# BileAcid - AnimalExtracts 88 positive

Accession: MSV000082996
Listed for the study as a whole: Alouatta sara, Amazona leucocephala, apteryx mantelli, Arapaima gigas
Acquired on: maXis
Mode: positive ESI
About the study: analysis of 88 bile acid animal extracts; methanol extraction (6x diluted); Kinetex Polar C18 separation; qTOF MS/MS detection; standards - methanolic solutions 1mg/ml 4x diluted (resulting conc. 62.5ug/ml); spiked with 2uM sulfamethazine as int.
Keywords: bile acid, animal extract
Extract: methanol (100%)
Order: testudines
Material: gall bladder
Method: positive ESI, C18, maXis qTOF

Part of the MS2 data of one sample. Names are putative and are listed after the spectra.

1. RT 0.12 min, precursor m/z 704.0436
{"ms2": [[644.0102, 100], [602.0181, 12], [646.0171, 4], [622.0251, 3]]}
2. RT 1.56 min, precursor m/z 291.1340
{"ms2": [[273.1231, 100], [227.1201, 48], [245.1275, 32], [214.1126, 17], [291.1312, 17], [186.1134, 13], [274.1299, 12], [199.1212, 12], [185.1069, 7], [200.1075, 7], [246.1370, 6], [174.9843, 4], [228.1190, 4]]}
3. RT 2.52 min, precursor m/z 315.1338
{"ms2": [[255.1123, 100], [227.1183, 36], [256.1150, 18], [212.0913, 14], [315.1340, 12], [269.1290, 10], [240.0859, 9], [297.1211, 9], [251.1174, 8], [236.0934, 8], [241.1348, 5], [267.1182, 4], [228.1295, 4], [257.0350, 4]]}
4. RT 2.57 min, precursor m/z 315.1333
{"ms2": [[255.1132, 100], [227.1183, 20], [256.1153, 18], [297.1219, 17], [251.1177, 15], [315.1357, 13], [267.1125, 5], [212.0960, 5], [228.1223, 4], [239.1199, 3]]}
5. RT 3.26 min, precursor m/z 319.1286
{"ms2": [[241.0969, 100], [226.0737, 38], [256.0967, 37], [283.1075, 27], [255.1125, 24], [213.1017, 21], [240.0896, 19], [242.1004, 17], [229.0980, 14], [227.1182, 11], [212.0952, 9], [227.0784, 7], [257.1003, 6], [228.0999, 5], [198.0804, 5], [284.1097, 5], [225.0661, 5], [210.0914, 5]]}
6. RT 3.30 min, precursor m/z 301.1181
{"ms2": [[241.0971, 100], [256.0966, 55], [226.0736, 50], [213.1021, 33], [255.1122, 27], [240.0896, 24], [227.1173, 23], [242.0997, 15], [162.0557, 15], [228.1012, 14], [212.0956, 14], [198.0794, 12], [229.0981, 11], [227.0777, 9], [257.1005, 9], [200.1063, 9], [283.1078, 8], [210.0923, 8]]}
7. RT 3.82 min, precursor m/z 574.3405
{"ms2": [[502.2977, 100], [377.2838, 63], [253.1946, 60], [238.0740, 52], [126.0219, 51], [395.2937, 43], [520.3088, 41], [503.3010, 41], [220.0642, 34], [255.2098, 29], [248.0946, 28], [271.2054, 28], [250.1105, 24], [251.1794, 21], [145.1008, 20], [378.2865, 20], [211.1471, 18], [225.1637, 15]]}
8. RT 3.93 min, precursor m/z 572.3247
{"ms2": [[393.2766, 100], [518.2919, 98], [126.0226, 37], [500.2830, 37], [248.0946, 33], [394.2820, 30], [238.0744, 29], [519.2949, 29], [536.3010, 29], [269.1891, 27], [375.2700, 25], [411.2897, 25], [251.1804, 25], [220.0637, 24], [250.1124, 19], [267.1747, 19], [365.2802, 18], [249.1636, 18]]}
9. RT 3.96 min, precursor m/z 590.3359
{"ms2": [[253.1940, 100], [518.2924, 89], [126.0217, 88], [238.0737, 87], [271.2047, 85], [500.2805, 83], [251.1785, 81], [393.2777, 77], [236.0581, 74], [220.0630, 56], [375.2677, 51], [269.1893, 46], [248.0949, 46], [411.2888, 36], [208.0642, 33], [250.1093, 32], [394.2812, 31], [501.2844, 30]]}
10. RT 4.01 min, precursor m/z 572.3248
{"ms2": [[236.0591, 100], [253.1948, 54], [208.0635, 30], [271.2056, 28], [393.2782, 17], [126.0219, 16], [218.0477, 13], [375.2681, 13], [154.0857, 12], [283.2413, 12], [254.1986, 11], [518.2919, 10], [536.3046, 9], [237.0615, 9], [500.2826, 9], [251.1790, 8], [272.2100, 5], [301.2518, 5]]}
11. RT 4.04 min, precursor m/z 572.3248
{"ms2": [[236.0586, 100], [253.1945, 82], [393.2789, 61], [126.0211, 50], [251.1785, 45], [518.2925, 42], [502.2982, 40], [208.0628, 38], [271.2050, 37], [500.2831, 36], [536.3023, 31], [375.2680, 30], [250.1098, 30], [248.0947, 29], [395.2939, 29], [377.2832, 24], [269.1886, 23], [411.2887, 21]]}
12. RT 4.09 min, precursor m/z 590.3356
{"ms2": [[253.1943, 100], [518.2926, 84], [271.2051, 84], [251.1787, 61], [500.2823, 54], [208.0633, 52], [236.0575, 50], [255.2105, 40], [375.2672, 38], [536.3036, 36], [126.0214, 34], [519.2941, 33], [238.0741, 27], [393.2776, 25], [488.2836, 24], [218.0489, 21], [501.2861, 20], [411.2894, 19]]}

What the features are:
1 (704.0436): Formula C19H21ClF3N3O20 ([M+H]+), rings plus double bonds: 9. No structure assigned.
Fragment ions: 644.0102 C18H18ClF3NO19+ (loss of CH4N2O)
2 (291.1340): Likely formula C15H18N2O4 ([M+H]+, ion C15H19N2O4+).
Fragment ions: 291.1312 precursor; 274.1299 C15H18N2O3+•; 273.1231 C15H17N2O3+ (loss of H2O); 245.1275 C14H17N2O2+ (loss of CH2O2); 200.1075 C13H14NO+ (loss of C2H5NO3); 185.1069 C12H13N2+
3 (315.1338): Likely formula C17H18N2O4 ([M+H]+, ion C17H19N2O4+).
Candidates for C17H18N2O4 [M+H]+, with the chance of each: DMCM, CCc1c(C(=O)OC)ncc2[nH]c3cc(OC)c(OC)cc3c12 (17%); something else (83%)
Fragment ions: 315.1340 precursor; 255.1123 C15H15N2O2+ (loss of C2H4O2); 251.1174 C16H15N2O+ (loss of CH2O2 + H2O); 227.1183 C14H15N2O+ (loss of C3H4O3); 212.0913 C10H14NO4+
4 (315.1333): Likely formula C17H18N2O4 ([M+H]+, ion C17H19N2O4+).
Candidates for C17H18N2O4 [M+H]+, with the chance of each: DMCM, CCc1c(C(=O)OC)ncc2[nH]c3cc(OC)c(OC)cc3c12 (17%); something else (83%)
Fragment ions: 315.1357 precursor; 297.1219 C17H17N2O3+ (loss of H2O); 267.1125 C16H15N2O2+ (loss of CH4O2); 255.1132 C15H15N2O2+ (loss of C2H4O2); 251.1177 C16H15N2O+ (loss of CH2O2 + H2O)
5 (319.1286): Likely formula C16H18N2O5 ([M+H]+, ion C16H19N2O5+).
Candidates for C16H18N2O5 [M+H]+, with the chance of each: C=CC1=C(C)C(O)(C=C2NC(=O)C(CCC(=O)O)=C2C)NC1=O (10%); C=CC1=C(C)C(=O)NC1(O)C=C1NC(=O)C(CCC(=O)O)=C1C (8%); C=CC1=C(C)C(=O)NC1=CC1(O)NC(=O)C(CCC(=O)O)=C1C (5%); something else (77%)
Fragment ions: 283.1075 C16H15N2O3+ (loss of 2 H2O); 256.0967 C15H14NO3+ (loss of CH5NO2); 255.1125 C15H15N2O2+ (loss of CH2O2 + H2O); 241.0969 C14H13N2O2+ (loss of C2H6O3); 240.0896 C14H12N2O2+•; 227.1182 C14H15N2O+ (loss of C2H4O4); 226.0737 C13H10N2O2+•; 225.0661 C13H9N2O2+ (loss of C3H10O3); 213.1017 C13H13N2O+; 210.0914 C14H12NO+
6 (301.1181): Composition C16H17N2O4+; not identified further.
Fragment ions: 283.1078 C16H15N2O3+ (loss of H2O); 256.0966 C15H14NO3+ (loss of CH3NO); 255.1122 C15H15N2O2+ (loss of CH2O2); 241.0971 C14H13N2O2+ (loss of C2H4O2); 240.0896 C14H12N2O2+•; 228.1012 C14H14NO2+ (loss of C2H3NO2); 227.1173 C14H15N2O+ (loss of C2H2O3); 226.0736 C13H10N2O2+•; 213.1021 C13H13N2O+ (loss of C3H4O3); 200.1063 C13H14NO+
7 (574.3405): C29H51NO8S, [M+H]+: CC(CCC(O)C(C)C(=O)NCCS(=O)(=O)O)C1CCC2C3C(O)CC4CC(O)CCC4(C)C3CC(O)C12C or an isomer (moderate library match).
Fragment ions: 520.3088 C29H46NO5S+ (loss of 3 H2O); 502.2977 C29H44NO4S+ (loss of H8O4); 395.2937 C27H39O2+; 377.2838 C27H37O+; 255.2098 C19H27+; 253.1946 C19H25+; 250.1105 C10H20NO4S+; 248.0946 C10H18NO4S+; 225.1637 C17H21+; 211.1471 C16H19+; 145.1008 C11H13+; 126.0219 C2H8NO3S+
8 (572.3247): Composition C29H50NO8S+; not identified further.
Fragment ions: 536.3010 C29H46NO6S+ (loss of 2 H2O); 518.2919 C29H44NO5S+ (loss of 3 H2O); 500.2830 C29H42NO4S+ (loss of H8O4); 411.2897 C27H39O3+; 393.2766 C27H37O2+; 375.2700 C24H39OS+; 269.1891 C19H25O+; 267.1747 C19H23O+; 249.1636 C19H21+; 248.0946 C10H18NO4S+; 238.0744 C8H16NO5S+; 220.0637 C8H14NO4S+; 126.0226 C2H8NO3S+
9 (590.3359): Likely formula C29H51NO9S ([M+H]+, ion C29H52NO9S+). Class: Steroids and steroid derivatives.
Fragment ions: 518.2924 C29H44NO5S+ (loss of H8O4); 500.2805 C29H42NO4S+ (loss of H10O5); 411.2888 C27H39O3+; 393.2777 C27H37O2+; 375.2677 C27H35O+; 271.2047 C19H27O+; 269.1893 C19H25O+; 253.1940 C19H25+; 251.1785 C19H23+; 250.1093 C10H20NO4S+; 248.0949 C10H18NO4S+; 238.0737 C8H16NO5S+; 236.0581 C8H14NO5S+; 220.0630 C8H14NO4S+; 208.0642 C7H14NO4S+; 126.0217 C2H8NO3S+
10 (572.3248): Likely formula C29H49NO8S ([M+H]+, ion C29H50NO8S+). Class: Steroids and steroid derivatives.
Fragment ions: 536.3046 C29H46NO6S+ (loss of 2 H2O); 518.2919 C29H44NO5S+ (loss of 3 H2O); 500.2826 C29H42NO4S+ (loss of H8O4); 393.2782 C27H37O2+; 375.2681 C27H35O+; 301.2518 C21H33O+; 283.2413 C21H31+; 271.2056 C19H27O+; 253.1948 C19H25+; 251.1790 C19H23+; 236.0591 C8H14NO5S+; 218.0477 C8H12NO4S+; 208.0635 C7H14NO4S+; 154.0857 C8H12NO2+; 126.0219 C2H8NO3S+
11 (572.3248): Composition C29H50NO8S+; not identified further. Class: Steroids and steroid derivatives.
Fragment ions: 536.3023 C29H46NO6S+ (loss of 2 H2O); 518.2925 C29H44NO5S+ (loss of 3 H2O); 500.2831 C29H42NO4S+ (loss of H8O4); 411.2887 C27H39O3+; 395.2939 C27H39O2+; 393.2789 C27H37O2+; 377.2832 C27H37O+; 375.2680 C27H35O+; 271.2050 C19H27O+; 269.1886 C19H25O+; 253.1945 C19H25+; 251.1785 C19H23+; 250.1098 C10H20NO4S+; 248.0947 C10H18NO4S+; 236.0586 C8H14NO5S+; 208.0628 C7H14NO4S+; 126.0211 C2H8NO3S+
12 (590.3356): Likely formula C29H51NO9S ([M+H]+, ion C29H52NO9S+).
Fragment ions: 536.3036 C29H46NO6S+ (loss of 3 H2O); 518.2926 C29H44NO5S+ (loss of H8O4); 411.2894 C27H39O3+; 393.2776 C27H37O2+; 375.2672 C27H35O+; 271.2051 C19H27O+; 255.2105 C19H27+; 253.1943 C19H25+; 251.1787 C19H23+; 238.0741 C8H16NO5S+; 236.0575 C8H14NO5S+; 208.0633 C7H14NO4S+; 126.0214 C2H8NO3S+
